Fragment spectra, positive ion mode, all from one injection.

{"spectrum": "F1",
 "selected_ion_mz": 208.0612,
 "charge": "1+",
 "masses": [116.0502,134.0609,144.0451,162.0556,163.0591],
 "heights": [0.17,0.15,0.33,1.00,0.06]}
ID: Composition C10H10NO4+; not identified further. Class: Indoles and derivatives. (p = 1.00). Observed at 2.2 min.

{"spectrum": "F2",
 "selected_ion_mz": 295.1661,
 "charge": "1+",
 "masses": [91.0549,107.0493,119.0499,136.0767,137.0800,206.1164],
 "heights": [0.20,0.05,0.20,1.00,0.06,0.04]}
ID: [M+H]+ of H-Tyr-Leu-OH (C15H22N2O4); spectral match. CC(C)CC(NC(=O)C(N)Cc1ccc(O)cc1)C(=O)O The spectrum does not separate it from H-Tyr-Ile-OH (CCC(C)C(NC(=O)C(N)Cc1ccc(O)cc1)C(=O)O). Observed at 2.6 min.

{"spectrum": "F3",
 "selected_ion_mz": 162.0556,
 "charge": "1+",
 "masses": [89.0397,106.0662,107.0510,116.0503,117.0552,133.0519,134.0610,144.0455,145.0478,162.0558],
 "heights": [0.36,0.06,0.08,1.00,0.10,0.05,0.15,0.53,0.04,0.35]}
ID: Assigned ions: 144.0455 C9H6NO+, 134.0610 C8H8NO+, 116.0503 C8H6N+, 106.0662 C7H8N+, 89.0397 C7H5+. Composition C9H8NO2+; not identified further. (p = 1.00) Co-elutes with F1, which gives this ion as a fragment: possibly formed in the source. Observed at 2.2 min.

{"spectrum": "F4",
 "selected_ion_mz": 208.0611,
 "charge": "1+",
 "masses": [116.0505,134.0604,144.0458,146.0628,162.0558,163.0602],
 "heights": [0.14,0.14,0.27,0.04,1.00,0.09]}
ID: Ion C10H10NO4+, likely [M+H]+ of C10H9NO4; structure open. (p = 0.99). Observed at 2.1 min.
Structure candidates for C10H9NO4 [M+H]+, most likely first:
  2-(7-hydroxy-2-oxo-1,3-dihydroindol-3-yl)acetic acid, O=C(O)CC1C(=O)Nc2c(O)cccc21 0.14
  2-(6-hydroxy-2-oxo-1,3-dihydroindol-3-yl)acetic acid, O=C(O)CC1C(=O)Nc2cc(O)ccc21 0.05
  2-(5-hydroxy-2-oxo-1,3-dihydroindol-3-yl)acetic acid, O=C(O)CC1C(=O)Nc2ccc(O)cc21 (in silico) 0.03
  not listed 0.78

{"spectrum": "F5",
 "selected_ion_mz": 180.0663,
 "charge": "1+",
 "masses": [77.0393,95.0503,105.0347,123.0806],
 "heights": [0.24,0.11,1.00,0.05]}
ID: Composition C9H10NO3+; not identified further. (p = 1.00). Observed at 1.9 min.

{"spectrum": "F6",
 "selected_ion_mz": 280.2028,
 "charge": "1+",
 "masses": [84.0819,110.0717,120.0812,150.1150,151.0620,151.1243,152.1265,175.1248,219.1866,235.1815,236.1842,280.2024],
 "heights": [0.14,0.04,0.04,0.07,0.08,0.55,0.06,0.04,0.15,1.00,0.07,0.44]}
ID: Composition C15H26N3O2+; not identified further. (p = 0.99). Observed at 0.6 min.

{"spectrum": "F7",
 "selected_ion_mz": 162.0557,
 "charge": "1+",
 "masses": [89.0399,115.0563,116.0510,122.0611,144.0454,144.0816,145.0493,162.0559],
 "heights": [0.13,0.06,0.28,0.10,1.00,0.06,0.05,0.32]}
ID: Ion C9H8NO2+, likely [M+H]+ of C9H7NO2; structure open. (p = 0.98). Observed at 1.7 min.
Structure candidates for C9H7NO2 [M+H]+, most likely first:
  2,4-Quinolinediol, Oc1cc(O)c2ccccc2n1 0.14
  2,8-Quinolinediol, O=c1ccc2cccc(O)c2[nH]1 0.06
  quinoline-2,6-diol, Oc1ccc2nc(O)ccc2c1 0.04
  7-hydroxy-1H-quinolin-2-one, O=c1ccc2ccc(O)cc2[nH]1 0.04
  not listed 0.72

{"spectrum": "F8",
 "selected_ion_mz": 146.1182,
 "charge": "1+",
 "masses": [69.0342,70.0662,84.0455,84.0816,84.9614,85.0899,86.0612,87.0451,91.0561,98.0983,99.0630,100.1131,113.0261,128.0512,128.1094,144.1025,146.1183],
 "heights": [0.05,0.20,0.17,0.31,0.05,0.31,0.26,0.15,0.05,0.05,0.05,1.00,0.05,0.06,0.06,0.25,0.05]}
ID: Composition C7H16NO2+; not identified further. (p = 1.00). Observed at 0.3 min.

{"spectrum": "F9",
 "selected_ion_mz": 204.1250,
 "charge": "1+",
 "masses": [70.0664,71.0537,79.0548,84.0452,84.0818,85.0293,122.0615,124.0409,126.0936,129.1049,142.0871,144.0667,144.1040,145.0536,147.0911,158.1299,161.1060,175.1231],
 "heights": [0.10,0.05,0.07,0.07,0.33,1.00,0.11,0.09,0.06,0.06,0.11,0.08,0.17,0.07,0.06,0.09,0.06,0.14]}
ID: Fragments: 142.0871 C7H12NO2+, 124.0409 C6H6NO2+, 122.0615 C7H8NO+, 85.0293 C4H5O2+, 84.0818 C5H10N+, 70.0664 C4H8N+. Composition C9H18NO4+; not identified further. (p = 0.97). Observed at 0.3 min.

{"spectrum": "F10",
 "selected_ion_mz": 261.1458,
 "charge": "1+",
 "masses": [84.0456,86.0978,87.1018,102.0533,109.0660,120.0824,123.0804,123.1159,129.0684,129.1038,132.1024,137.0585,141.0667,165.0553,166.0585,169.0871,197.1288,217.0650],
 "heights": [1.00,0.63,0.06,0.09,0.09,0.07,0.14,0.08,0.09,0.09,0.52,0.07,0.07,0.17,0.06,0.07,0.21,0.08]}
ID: Ion C11H21N2O5+, likely [M+H]+ of C11H20N2O5; structure open. Class: Carboxylic acids and derivatives. (p = 0.95). Observed at 0.9 min.
Structure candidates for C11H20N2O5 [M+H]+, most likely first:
  Glu-Leu, CC(C)CC(NC(=O)C(N)CCC(=O)O)C(=O)O 0.50
  glutamylisoleucine, CCC(C)C(NC(=O)C(N)CCC(=O)O)C(=O)O 0.04
  not listed 0.46

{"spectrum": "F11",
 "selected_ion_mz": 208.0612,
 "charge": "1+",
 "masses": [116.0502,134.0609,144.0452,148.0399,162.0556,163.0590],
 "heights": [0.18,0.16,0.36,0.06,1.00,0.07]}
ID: Peaks explained: 162.0556 C9H8NO2+, 144.0452 C9H6NO+. Composition C10H10NO4+; not identified further. (p = 1.00). Observed at 2.2 min.

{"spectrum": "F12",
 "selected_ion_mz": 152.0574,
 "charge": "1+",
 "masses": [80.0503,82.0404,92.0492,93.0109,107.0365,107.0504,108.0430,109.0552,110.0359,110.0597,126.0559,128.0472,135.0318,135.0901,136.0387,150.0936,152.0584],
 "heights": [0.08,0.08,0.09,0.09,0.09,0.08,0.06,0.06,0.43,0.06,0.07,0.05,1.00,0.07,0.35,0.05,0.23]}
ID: Composition C5H6N5O+; not identified further. (p = 1.00). Observed at 0.5 min.

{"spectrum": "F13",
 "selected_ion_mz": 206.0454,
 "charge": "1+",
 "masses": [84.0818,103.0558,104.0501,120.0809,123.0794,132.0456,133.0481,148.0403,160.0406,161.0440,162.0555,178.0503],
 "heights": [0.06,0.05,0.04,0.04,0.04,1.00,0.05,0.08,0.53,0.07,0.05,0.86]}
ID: C10H7NO4, seen as [M+H]+. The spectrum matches xanthurenic acid, O=C(O)c1cc(=O)c2cccc(O)c2[nH]1 (MSI level 2). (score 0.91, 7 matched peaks). Observed at 1.6 min.

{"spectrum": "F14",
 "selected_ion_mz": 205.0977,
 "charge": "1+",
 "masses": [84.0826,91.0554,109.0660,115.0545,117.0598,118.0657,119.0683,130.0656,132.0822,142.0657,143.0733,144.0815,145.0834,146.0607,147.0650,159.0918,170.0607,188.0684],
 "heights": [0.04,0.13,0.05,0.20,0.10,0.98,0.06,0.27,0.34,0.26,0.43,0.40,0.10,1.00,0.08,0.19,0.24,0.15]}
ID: Level 2: Tryptophan | C11H12N2O2 | [M+H]+ | NC(Cc1c[nH]c2ccccc12)C(=O)O. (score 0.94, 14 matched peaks). Observed at 1.2 min.

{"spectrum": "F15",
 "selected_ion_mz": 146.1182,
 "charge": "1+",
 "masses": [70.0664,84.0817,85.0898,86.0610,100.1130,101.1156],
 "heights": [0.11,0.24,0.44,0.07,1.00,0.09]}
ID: Fragments: 100.1130 C6H14N+, 84.0817 C5H10N+. Composition C7H16NO2+; not identified further. Class: Carboxylic acids and derivatives. (p = 1.00). Observed at 0.3 min.

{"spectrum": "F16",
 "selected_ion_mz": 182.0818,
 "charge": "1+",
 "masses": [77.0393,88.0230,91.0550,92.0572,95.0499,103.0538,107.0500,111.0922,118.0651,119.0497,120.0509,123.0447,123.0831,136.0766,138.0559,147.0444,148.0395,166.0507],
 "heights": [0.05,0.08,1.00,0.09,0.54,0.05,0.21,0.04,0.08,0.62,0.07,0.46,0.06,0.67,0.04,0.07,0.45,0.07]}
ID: Fragments: 136.0766 C8H10NO+, 119.0497 C8H7O+, 91.0550 C7H7+. Level 3: C9H11NO3 | [M+H]+ | Tyrosine or isomer | NC(Cc1ccc(O)cc1)C(=O)O. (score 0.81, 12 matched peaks). Observed at 0.4 min.

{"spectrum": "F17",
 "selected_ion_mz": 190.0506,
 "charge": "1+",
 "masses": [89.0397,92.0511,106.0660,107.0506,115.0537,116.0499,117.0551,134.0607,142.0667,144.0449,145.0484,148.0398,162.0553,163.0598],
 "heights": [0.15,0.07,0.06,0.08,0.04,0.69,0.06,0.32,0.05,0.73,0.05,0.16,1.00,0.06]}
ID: Main product ions: 162.0553 C9H8NO2+, 144.0449 C9H6NO+, 134.0607 C8H8NO+, 116.0499 C8H6N+. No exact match. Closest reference: 3-Cyano-7-hydroxycoumarin, N#Cc1cc2ccc(O)cc2oc1=O ([M+H]+ 188.0342), shifted by +2.0157 (+H2). 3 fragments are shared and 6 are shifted. Formula C10H7NO3, [M+H]+. Likely change: two more hydrogens (a reduced form). The link is tentative. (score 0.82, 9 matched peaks). Observed at 2.3 min.

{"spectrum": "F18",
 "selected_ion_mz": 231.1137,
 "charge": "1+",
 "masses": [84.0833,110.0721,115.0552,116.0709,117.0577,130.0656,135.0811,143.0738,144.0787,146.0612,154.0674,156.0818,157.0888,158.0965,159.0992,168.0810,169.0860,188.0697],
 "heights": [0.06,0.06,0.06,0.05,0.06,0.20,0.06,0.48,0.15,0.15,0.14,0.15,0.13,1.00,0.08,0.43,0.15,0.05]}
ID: Tetrahydroharman-3-carboxylic acid, C13H14N2O2, [M+H]+, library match (level 2). SMILES CC1NC(C(=O)O)Cc2c1[nH]c1ccccc21. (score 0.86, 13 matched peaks). Observed at 2.4 min.

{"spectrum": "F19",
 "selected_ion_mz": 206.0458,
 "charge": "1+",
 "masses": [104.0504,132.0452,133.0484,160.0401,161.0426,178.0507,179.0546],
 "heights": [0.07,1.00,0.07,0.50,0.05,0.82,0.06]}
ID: [M+H]+, C10H7NO4, c12cccc(O)c1[nH]c(C(=O)O)cc2=O, xanthurenic acid [level 2]. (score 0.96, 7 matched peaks). Observed at 1.6 min.

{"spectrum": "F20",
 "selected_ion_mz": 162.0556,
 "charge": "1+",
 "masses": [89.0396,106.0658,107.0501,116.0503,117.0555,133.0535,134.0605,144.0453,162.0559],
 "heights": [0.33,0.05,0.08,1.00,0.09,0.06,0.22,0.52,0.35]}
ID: Main product ions: 144.0453 C9H6NO+, 116.0503 C8H6N+, 89.0396 C7H5+. Composition C9H8NO2+; not identified further. (p = 1.00). Observed at 2.3 min.

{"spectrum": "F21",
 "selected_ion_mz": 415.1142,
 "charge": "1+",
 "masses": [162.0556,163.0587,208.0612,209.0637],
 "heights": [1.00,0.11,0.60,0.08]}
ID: Composition C20H19N2O8+; not identified further. (p = 0.98). Observed at 2.2 min.

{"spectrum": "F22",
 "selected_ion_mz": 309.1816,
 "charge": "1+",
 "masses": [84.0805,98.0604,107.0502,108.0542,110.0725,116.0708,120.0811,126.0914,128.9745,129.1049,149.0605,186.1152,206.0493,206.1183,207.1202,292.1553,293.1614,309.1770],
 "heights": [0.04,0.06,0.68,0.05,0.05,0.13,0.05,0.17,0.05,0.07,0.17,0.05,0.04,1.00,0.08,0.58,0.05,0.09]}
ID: Peaks explained: 292.1553 C16H22NO4+, 206.1183 C12H16NO2+, 149.0605 C9H9O2+, 126.0914 C7H12NO+, 116.0708 C5H10NO2+, 107.0502 C7H7O+. Composition C16H25N2O4+; not identified further. (p = 0.91). Observed at 2.5 min.
Structure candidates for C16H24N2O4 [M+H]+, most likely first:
  NCCCN(CCCC(=O)O)C(=O)CCc1ccc(O)cc1 (in silico) 0.15
  not listed 0.85

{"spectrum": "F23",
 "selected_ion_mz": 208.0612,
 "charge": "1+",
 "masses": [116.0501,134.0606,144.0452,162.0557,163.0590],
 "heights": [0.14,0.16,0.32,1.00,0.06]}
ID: Composition C10H10NO4+; not identified further. Class: Indoles and derivatives. (p = 1.00). Observed at 2.2 min.

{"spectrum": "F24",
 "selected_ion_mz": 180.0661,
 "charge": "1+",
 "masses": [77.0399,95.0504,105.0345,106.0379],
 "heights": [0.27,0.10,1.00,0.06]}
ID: Composition C9H10NO3+; not identified further. (p = 1.00). Observed at 1.9 min.

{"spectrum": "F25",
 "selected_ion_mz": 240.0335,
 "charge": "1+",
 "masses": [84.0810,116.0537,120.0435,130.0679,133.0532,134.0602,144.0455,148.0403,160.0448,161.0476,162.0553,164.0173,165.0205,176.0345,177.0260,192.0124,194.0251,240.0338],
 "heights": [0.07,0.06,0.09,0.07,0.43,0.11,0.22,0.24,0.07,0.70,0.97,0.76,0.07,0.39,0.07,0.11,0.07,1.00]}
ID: Ion C10H10NO4S+, likely [M+H]+ of C10H9NO4S; structure open. (p = 0.95). Observed at 2.4 min.
Structure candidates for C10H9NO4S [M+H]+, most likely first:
  4-hydroxy-3-methylsulfonyl-1H-quinolin-2-one, CS(=O)(=O)c1c(O)c2ccccc2[nH]c1=O 0.46
  not listed 0.54

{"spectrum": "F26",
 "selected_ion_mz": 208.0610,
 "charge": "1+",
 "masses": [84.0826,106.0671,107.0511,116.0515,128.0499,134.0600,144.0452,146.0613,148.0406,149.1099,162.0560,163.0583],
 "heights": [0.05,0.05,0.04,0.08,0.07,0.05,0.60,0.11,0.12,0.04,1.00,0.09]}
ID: Peaks explained: 162.0560 C9H8NO2+, 144.0452 C9H6NO+. Ion C10H10NO4+, likely [M+H]+ of C10H9NO4; structure open. (p = 0.97). Observed at 0.9 min.
Structure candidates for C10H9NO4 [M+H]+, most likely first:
  2-(7-hydroxy-2-oxo-1,3-dihydroindol-3-yl)acetic acid, O=C(O)CC1C(=O)Nc2c(O)cccc21 0.14
  2-(6-hydroxy-2-oxo-1,3-dihydroindol-3-yl)acetic acid, O=C(O)CC1C(=O)Nc2cc(O)ccc21 0.05
  2-(5-hydroxy-2-oxo-1,3-dihydroindol-3-yl)acetic acid, O=C(O)CC1C(=O)Nc2ccc(O)cc21 (in silico) 0.03
  not listed 0.78

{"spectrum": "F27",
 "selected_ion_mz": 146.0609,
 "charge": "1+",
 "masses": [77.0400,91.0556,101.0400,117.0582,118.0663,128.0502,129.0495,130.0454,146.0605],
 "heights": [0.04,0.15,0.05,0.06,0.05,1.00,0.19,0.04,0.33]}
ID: Composition C9H8NO+; not identified further. Class: Isoquinolines and derivatives. (p = 1.00). Observed at 2.8 min.

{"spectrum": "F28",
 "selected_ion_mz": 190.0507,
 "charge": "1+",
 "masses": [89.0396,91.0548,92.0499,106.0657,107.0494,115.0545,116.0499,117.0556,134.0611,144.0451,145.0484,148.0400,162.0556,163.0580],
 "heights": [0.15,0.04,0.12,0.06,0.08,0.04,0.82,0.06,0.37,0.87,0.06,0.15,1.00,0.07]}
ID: Fragments: 162.0556 C9H8NO2+, 144.0451 C9H6NO+, 134.0611 C8H8NO+, 116.0499 C8H6N+, 107.0494 C7H7O+, 89.0396 C7H5+. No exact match. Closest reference: 3-Cyano-7-hydroxycoumarin, N#Cc1cc2ccc(O)cc2oc1=O ([M+H]+ 188.0342), shifted by +2.0157 (+H2). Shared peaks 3, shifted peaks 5. Likely C10H7NO3, observed as [M+H]+. Probably two more hydrogens (a reduced form); the site is not known. The formula is firmer than the structure. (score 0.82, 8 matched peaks). Observed at 2.3 min.

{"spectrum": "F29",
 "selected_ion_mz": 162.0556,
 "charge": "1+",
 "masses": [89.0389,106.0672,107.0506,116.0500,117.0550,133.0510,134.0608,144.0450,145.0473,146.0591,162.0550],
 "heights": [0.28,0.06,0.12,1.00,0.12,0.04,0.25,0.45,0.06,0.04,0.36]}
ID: Assigned ions: 144.0450 C9H6NO+, 116.0500 C8H6N+. Composition C9H8NO2+; not identified further. (p = 1.00). Observed at 2.2 min.

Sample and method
Source: Mus musculus
MS platform: maXis
Preparation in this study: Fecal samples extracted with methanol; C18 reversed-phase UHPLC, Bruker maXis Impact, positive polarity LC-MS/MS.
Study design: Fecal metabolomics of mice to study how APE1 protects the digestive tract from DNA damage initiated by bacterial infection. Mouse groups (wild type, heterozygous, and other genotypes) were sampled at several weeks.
Extract: methanol
Method: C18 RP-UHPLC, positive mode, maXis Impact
Material: feces
Dataset: SEED Mouse Fecal
MassIVE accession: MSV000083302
